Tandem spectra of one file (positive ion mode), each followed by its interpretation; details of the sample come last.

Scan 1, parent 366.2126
83.0494 127 <C5H7O+>
85.0285 450 <C4H5O2+>
88.0758 96 <C4H10NO+>
97.0649 258 <C6H9O+>
111.0441 86 <C6H7O2+>
112.0757 116 <C6H10NO+>
125.0596 165 <C7H9O2+>
130.0866 45 <C6H12NO2+>
143.0703 489 <C7H11O3+>
174.1125 1000 <C8H16NO3+>
192.1228 75 <C8H18NO4+>
348.1984 93
349.1357 91
Call: Ion formula C16H32NO8+; adduct and structure open. Estimated probability 0.98. Retention 2.8 min.

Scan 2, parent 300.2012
89.0598 1000 <C4H9O2+ (*CCOCCO)>
133.0859 588 <C6H13O3+ (*CCOCCOCCO)>
177.1122 173
195.1231 43 <C8H19O5+ (*OCCOCCOCCOCCO)>
227.1748 59
283.1752 535 <C12H27O7+ (loss of NH3)>
Call: Hexaethylene glycol, OCCOCCOCCOCCOCCOCCO; C12H26O7, [M+NH4]+. No standard was run. Estimated probability 0.95. Retention 3.0 min.
Possible structures for C12H26O7 [M+NH4]+ (probability): Hexaethylene glycol, OCCOCCOCCOCCOCCOCCO (0.95); none of these (0.05)

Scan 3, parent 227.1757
100.1121 1000 <C6H14N+>
209.1650 337 <C12H21N2O+ (loss of H2O)>
227.1756 467 <precursor>
Call: Ion formula C12H23N2O2+; adduct and structure open. Estimated probability 1.00. Retention 3.1 min.

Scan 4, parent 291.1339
121.0649 53 <C8H9O+>
124.0759 87 <C7H10NO+>
126.0551 33 <C6H8NO2+>
138.0914 34 <C8H12NO+>
150.0552 73 <C8H8NO2+>
154.0496 15 <C7H8NO3+>
162.0917 36 <C10H12NO+>
168.0655 31 <C8H10NO3+>
200.1070 31 <C13H14NO+ (loss of C2H5NO3)>
204.1023 34 <C12H14NO2+ (loss of C3H5NO2)>
228.1022 39 <C14H14NO2+ (loss of CH5NO2)>
230.1180 32 <C14H16NO2+ (loss of CH3NO2)>
245.1284 47 <C14H17N2O2+ (loss of CH2O2)>
246.1126 49 <C14H16NO3+ (loss of CH3NO)>
248.1283 45 <C14H18NO3+ (loss of HNCO)>
255.1121 32 <C15H15N2O2+ (loss of 2 H2O)>
256.0970 84 <C15H14NO3+ (loss of H2O + NH3)>
273.1231 141 <C15H17N2O3+ (loss of H2O)>
273.1603 61
274.1077 113 <C15H16NO4+ (loss of NH3)>
274.1440 42
291.1338 1000 <precursor>
Call: Ion formula C15H19N2O4+; adduct and structure open. Estimated probability 1.00. Retention 3.3 min.

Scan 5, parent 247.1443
186.1143 21
201.1388 184 <C13H17N2+ (loss of CH2O2)>
204.1020 26 <C12H14NO2+ (loss of C2H5N)>
218.1191 24
229.1338 514 <C14H17N2O+ (loss of H2O)>
247.1442 1000 <precursor>
Call: Ion formula C14H19N2O2+; adduct and structure open. Estimated probability 0.99. Retention 3.3 min.

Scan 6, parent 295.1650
139.0755 42 <C8H11O2+>
250.1438 1000 <C14H20NO3+ (loss of CH3NO)>
277.1538 57 <C15H21N2O3+ (loss of H2O)>
278.1383 231 <C15H20NO4+ (loss of NH3)>
295.1651 294 <precursor>
Call: Ion formula C15H23N2O4+; adduct and structure open. Estimated probability 0.99. Retention 3.2 min.

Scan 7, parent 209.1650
82.0652 116 <C5H8N+>
83.0859 167 <C6H11+>
95.0490 45 <C6H7O+>
100.1121 672 <C6H14N+>
109.0648 107 <C7H9O+>
110.0600 132 <C6H8NO+ (loss of C6H13N)>
119.0852 42 <C9H11+ (loss of C3H10N2O)>
121.0648 76 <C8H9O+ (loss of C4H12N2)>
121.1010 46 <C9H13+ (loss of C3H8N2O)>
123.0804 92 <C8H11O+ (loss of C4H10N2)>
127.0863 107 <C6H11N2O+ (loss of C6H10)>
135.0802 73 <C9H11O+ (loss of C3H10N2)>
139.0862 184 <C7H11N2O+ (loss of C5H10)>
149.0961 146 <C10H13O+ (loss of C2H8N2)>
150.0915 83 <C9H12NO+ (loss of C3H9N)>
151.0757 80
163.0752 47
164.1071 308 <C10H14NO+ (loss of C2H7N)>
181.1338 46 <C10H17N2O+ (loss of C2H4)>
191.1180 412
192.1023 186
209.1649 1000 <precursor>
Call: Ion formula C12H21N2O+; adduct and structure open. Estimated probability 0.96. Retention 3.0 min.

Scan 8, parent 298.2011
83.0859 13 <C6H11+>
84.0809 15 <C5H10N+>
88.0397 9 <C3H6NO2+>
95.0855 13 <C7H11+>
109.1013 9 <C8H13+>
121.1014 8 <C9H13+>
124.0752 8 <C7H10NO+>
126.0551 52 <C6H8NO2+>
136.0619 77
137.0955 19 <C9H13O+>
168.1016 40 <C9H14NO2+>
186.1126 113 <C9H16NO3+>
200.1281 16 <C10H18NO3+ (loss of C6H10O)>
234.1854 90 <C15H24NO+ (loss of CH2O2 + H2O)>
235.1086 33
252.1956 32 <C15H26NO2+ (loss of CH2O2)>
253.1182 9
262.1452 7
280.1591 10
280.1903 171 <C16H26NO3+ (loss of H2O)>
281.1138 12
298.2009 1000 <precursor>
Call: Ion formula C16H28NO4+; adduct and structure open. Estimated probability 0.91. Retention 2.5 min.

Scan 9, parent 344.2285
89.0598 1000 <C4H9O2+ (*CCOCCO)>
133.0860 710 <C6H13O3+ (*CCOCCOCCO)>
177.1123 177 <C8H17O4+ (*CCOCCOCCOCCO)>
239.1489 41 <C10H23O6+ (*OCCOCCOCCOCCOCCO)>
283.1748 42 <C12H27O7+ (*OCCOCCOCCOCCOCCOCCO)>
327.2014 393 <C14H31O8+ (loss of NH3)>
Call: heptaethylene glycol, OCCOCCOCCOCCOCCOCCOCCO; C14H30O8, [M+NH4]+. No standard was run. Likely class: Organooxygen compounds. Estimated probability 0.96. Retention 3.3 min.
Possible structures for C14H30O8 [M+NH4]+ (probability): heptaethylene glycol, OCCOCCOCCOCCOCCOCCOCCO (0.96); none of these (0.04)

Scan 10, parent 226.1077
81.0701 59 <C6H9+>
137.0598 860 <C8H9O2+ (loss of C3H7NO2)>
165.0546 41 <C9H9O3+ (loss of C2H7NO)>
180.1016 54 <C10H14NO2+ (loss of CH2O2)>
208.0970 939 <C11H14NO3+ (loss of H2O)>
209.0807 111 <C11H13O4+ (loss of NH3)>
226.1076 1000 <precursor>
Call: Ion C11H16NO4+, likely [M+H]+ of C11H15NO4; structure open. Estimated probability 0.89. Retention 3.2 min.

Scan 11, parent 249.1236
161.0966 17 <C11H13O+ (loss of C2H4N2O2)>
176.1066 15 <C11H14NO+ (loss of C2H3NO2)>
185.1077 63 <C12H13N2+ (loss of CH2O2 + H2O)>
189.1035 30
203.1184 27 <C12H15N2O+ (loss of CH2O2)>
204.1026 20 <C12H14NO2+ (loss of CH3NO)>
213.1028 21 <C13H13N2O+ (loss of 2 H2O)>
221.1297 13
231.1134 202 <C13H15N2O2+ (loss of H2O)>
231.1488 55
232.0949 15
249.1235 1000 <precursor>
Call: Ion formula C13H17N2O3+; adduct and structure open. Estimated probability 1.00. Retention 3.2 min.

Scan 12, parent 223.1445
105.0370 149
135.0917 44 <C8H11N2+ (loss of C4H8O2)>
147.0918 16 <C9H11N2+ (loss of C3H8O2)>
150.1154 39 <C9H14N2+•>
161.1075 20 <C10H13N2+ (loss of C2H6O2)>
163.0861 27 <C9H11N2O+ (loss of C3H8O)>
172.0993 19
178.0861 25 <C10H12NO2+ (loss of C2H7N)>
179.1177 30 <C10H15N2O+ (loss of C2H4O)>
181.0973 22 <C9H13N2O2+ (loss of C3H6)>
187.1237 46 <C12H15N2+ (loss of 2 H2O)>
195.1130 16 <C10H15N2O2+ (loss of C2H4)>
205.0975 22
205.1339 296 <C12H17N2O+ (loss of H2O)>
206.0814 18
223.1442 1000 <precursor>
Call: Ion formula C12H19N2O2+; adduct and structure open. Estimated probability 0.95. Retention 2.6 min.

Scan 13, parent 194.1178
135.0441 274 <C8H7O2+ (loss of C3H9N)>
136.0757 25 <C8H10NO+ (loss of C3H6O)>
148.1123 11 <C10H14N+ (loss of CH2O2)>
150.0914 21 <C9H12NO+ (loss of C2H4O)>
176.0706 20
176.1068 136 <C11H14NO+ (loss of H2O)>
194.1176 1000 <precursor>
Call: Ion formula C11H16NO2+; adduct and structure open. Estimated probability 1.00. Retention 2.9 min.

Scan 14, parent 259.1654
81.0337 98 <C5H5O+>
96.0807 69 <C6H10N+>
99.0439 44 <C5H7O2+>
114.0914 1000 <C6H12NO+>
197.0809 71
206.1174 49 <C12H16NO2+ (loss of 2 H2O + NH3)>
224.1284 85 <C12H18NO3+ (loss of H2O + NH3)>
241.1548 209 <C12H21N2O3+ (loss of H2O)>
Call: Ion C12H23N2O4+, likely [M+H]+ of C12H22N2O4; structure open. Estimated probability 0.98. Retention 2.9 min.
Possible structures for C12H22N2O4 [M+H]+ (probability): NC(=O)CCCCCNC(=O)CCCCC(=O)O (in silico) (0.15); none of these (0.85)

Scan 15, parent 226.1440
81.0702 295 <C6H9+>
98.0965 392 <C6H12N+>
99.0805 165 <C6H11O+>
110.0965 42 <C7H12N+>
116.1071 244 <C6H14NO+>
128.0706 52 <C6H10NO2+ (loss of C6H10O)>
138.0910 49 <C8H12NO+ (loss of C4H8O2)>
162.0900 42
166.1227 240 <C10H16NO+ (loss of C2H4O2)>
198.1490 1000 <C11H20NO2+ (loss of CO)>
208.0976 64
208.1299 225
208.1501 44
208.1701 50
209.0808 42
226.1446 890 <precursor>
Call: Ion formula C12H20NO3+; adduct and structure open. Estimated probability 1.00. Retention 3.0 min.

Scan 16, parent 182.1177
85.0650 50 <C5H9O+ (loss of C5H7NO)>
94.0652 18 <C6H8N+ (loss of C4H8O2)>
98.0600 23 <C5H8NO+ (loss of C5H8O)>
108.0807 18 <C7H10N+ (loss of C3H6O2)>
122.0962 24 <C8H12N+ (loss of C2H4O2)>
124.0756 17 <C7H10NO+ (loss of C3H6O)>
124.1120 44 <C8H14N+ (loss of C2H2O2)>
136.0755 17 <C8H10NO+ (loss of C2H6O)>
136.1122 46 <C9H14N+ (loss of CH2O2)>
140.1071 20 <C8H14NO+ (loss of C2H2O)>
146.0963 38 <C10H12N+ (loss of 2 H2O)>
150.0659 22
154.0862 16 <C8H12NO2+ (loss of C2H4)>
154.1227 25 <C9H16NO+ (loss of CO)>
164.1071 370 <C10H14NO+ (loss of H2O)>
165.0547 16
182.1176 1000 <precursor>
Call: Ion C10H16NO2+, likely [M+H]+ of C10H15NO2; structure open. Estimated probability 0.86. Retention 3.2 min.

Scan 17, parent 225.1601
98.0965 1000 <C6H12N+>
181.0760 149
207.1141 78
208.1333 41 <C12H18NO2+ (loss of NH3)>
225.1598 240 <precursor>
Call: Ion formula C12H21N2O2+; adduct and structure open. Estimated probability 0.98. Retention 3.1 min.

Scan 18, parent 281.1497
88.0394 46 <C3H6NO2+>
96.0809 31 <C6H10N+>
122.0714 56
123.0794 32
124.0758 188 <C7H10NO+>
152.0707 27 <C8H10NO2+>
168.1022 78 <C9H14NO2+>
176.1068 44 <C11H14NO+>
193.1331 45 <C11H17N2O+ (loss of C3H4O3)>
194.1179 12 <C11H16NO2+ (loss of C3H5NO2)>
195.1127 38 <C10H15N2O2+ (loss of C4H6O2)>
218.1180 12 <C13H16NO2+ (loss of CH5NO2)>
219.1494 27 <C13H19N2O+ (loss of CH2O3)>
224.1287 25 <C12H18NO3+ (loss of C2H3NO)>
235.1441 42 <C13H19N2O2+ (loss of CH2O2)>
236.1285 32 <C13H18NO3+ (loss of CH3NO)>
237.1240 16 <C12H17N2O3+ (loss of C2H4O)>
245.1290 94 <C14H17N2O2+ (loss of 2 H2O)>
263.1076 12
263.1394 234 <C14H19N2O3+ (loss of H2O)>
264.1246 37
281.1498 1000 <precursor>
Call: Ion formula C14H21N2O4+; adduct and structure open. Estimated probability 0.96. Retention 2.7 min.

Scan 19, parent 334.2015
83.0494 7 <C5H7O+>
93.0695 6 <C7H9+>
110.0604 6 <C6H8NO+>
124.1123 6 <C8H14N+>
125.0966 20 <C8H13O+>
151.8858 6
153.0915 6 <C9H13O2+>
154.0869 12 <C8H12NO2+>
189.0911 6 <C12H13O2+>
217.1236 8
245.1297 8
253.1454 7
273.1240 11
290.2104 6
298.1140 6
298.1470 7
313.1611 6
316.1572 22
316.1915 111 <C19H26NO3+ (loss of H2O)>
317.1155 6
317.1502 19
334.2027 1000 <precursor>
Call: Ion C19H28NO4+, likely [M+H]+ of C19H27NO4; structure open. Estimated probability 0.90. Retention 3.2 min.
Possible structures for C19H27NO4 [M+H]+ (probability): Drotebanol, COc1ccc2c(c1OC)C13CCN(C)C(C2)C1(O)CCC(O)C3 (0.46); COc1cc2c(cc1OC)C1CCC(CC(C)(C)O)CN1CC2=O (0.04); COC(=O)CC1CCN2CCC(O)(c3ccccc3OC)CC2C1 (0.04); none of these (0.46)

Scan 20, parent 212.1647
84.0809 143 <C5H10N+>
98.0600 16 <C5H8NO+>
135.0800 8 <C9H11O+ (loss of C3H11NO)>
152.1071 19 <C9H14NO+ (loss of C3H8O)>
154.1227 15 <C9H16NO+ (loss of C3H6O)>
176.1073 15
194.1174 31
194.1538 57 <C12H20NO+ (loss of H2O)>
194.9681 33
212.1646 1000 <precursor>
Call: Ion formula C12H22NO2+; adduct and structure open. Estimated probability 0.99. Retention 2.9 min.

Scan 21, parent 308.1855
81.0703 23 <C6H9+>
91.0543 27 <C7H7+>
93.0699 30 <C7H9+>
94.0653 329 <C6H8N+>
105.0702 61 <C8H9+>
107.0858 24 <C8H11+>
110.0603 55 <C6H8NO+>
112.0759 64 <C6H10NO+>
133.1014 188 <C10H13+>
151.1118 51 <C10H15O+>
161.0962 149 <C11H13O+>
178.1588 46 <C12H20N+>
179.1064 65 <C11H15O2+>
263.1390 26
264.1960 52 <C16H26NO2+ (loss of CO2)>
272.1646 347 <C17H22NO2+ (loss of 2 H2O)>
273.1206 30
290.1450 49
290.1758 344 <C17H24NO3+ (loss of H2O)>
290.2086 26
291.1329 56
308.1857 1000 <precursor>
Call: Ion formula C17H26NO4+; adduct and structure open. Estimated probability 1.00. Retention 3.3 min.

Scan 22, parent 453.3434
100.1120 421 <C6H14N+>
209.1649 252 <C12H21N2O+>
227.1755 1000 <C12H23N2O2+>
Call: Ion formula C24H45N4O4+; adduct and structure open. Estimated probability 0.91. Retention 2.9 min.

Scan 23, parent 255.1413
79.0545 31 <C6H7+>
81.0700 28 <C6H9+>
85.0107 22 <C4H5S+>
87.0265 31 <C4H7S+>
93.0699 24 <C7H9+>
95.0855 30 <C7H11+>
97.0108 75 <C5H5S+>
99.0264 28 <C5H7S+>
101.0420 53 <C5H9S+>
113.0419 58 <C6H9S+>
119.0858 22 <C9H11+>
124.0757 26
135.0804 27 <C9H11O+>
139.0754 21 <C8H11O2+>
141.0369 185 <C7H9OS+>
152.0709 24
159.0479 55 <C7H11O2S+ (loss of C7H12)>
161.1326 52 <C12H17+ (loss of C2H6O2S)>
169.1047 24 <C10H17S+ (loss of C4H6O2)>
195.1203 257 <C12H19S+ (loss of C2H4O2)>
209.1358 26 <C13H21S+ (loss of CH2O2)>
255.1416 1000 <precursor>
Call: Ion formula C14H23O2S+; adduct and structure open. Estimated probability 0.99. Retention 3.0 min.

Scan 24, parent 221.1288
90.9768 60
105.0697 29 <C8H9+>
133.1008 30 <C10H13+ (loss of C2H4N2O2)>
160.0994 32
161.0959 37 <C11H13O+ (loss of CH4N2O)>
175.1233 257 <C11H15N2+ (loss of CH2O2)>
176.1073 65 <C11H14NO+ (loss of CH3NO)>
193.1339 66 <C11H17N2O+ (loss of CO)>
203.1182 474 <C12H15N2O+ (loss of H2O)>
204.1018 45 <C12H14NO2+ (loss of NH3)>
221.1287 1000 <precursor>
Call: Ion C12H17N2O2+, likely [M+H]+ of C12H16N2O2; structure open. Estimated probability 0.73. Retention 3.2 min.

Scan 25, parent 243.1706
81.0701 104 <C6H9+>
98.0965 330 <C6H12N+>
99.0804 77 <C6H11O+>
100.0757 56 <C5H10NO+>
111.0441 55 <C6H7O2+>
116.1070 116 <C6H14NO+>
128.0706 87 <C6H10NO2+>
198.1489 634 <C11H20NO2+ (loss of CH3NO)>
226.1439 1000 <C12H20NO3+ (loss of NH3)>
243.1708 97 <precursor>
Call: Ion formula C12H23N2O3+; adduct and structure open. Estimated probability 1.00. Retention 3.0 min.
Possible structures for C12H22N2O3 [M+H]+ (probability): NC(=O)CCCCC(=O)NCCCCCC=O (in silico) (0.11); none of these (0.89)

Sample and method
Source given for the study: environmental samples
MS platform: Q Exactive
Preparation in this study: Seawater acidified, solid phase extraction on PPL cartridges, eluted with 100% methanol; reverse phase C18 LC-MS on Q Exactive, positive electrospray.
Extract: solid phase extraction (PPL), methanol
Material: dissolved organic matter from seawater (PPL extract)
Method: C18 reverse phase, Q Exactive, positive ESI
Title: Lab ETNP 2017 and 2018
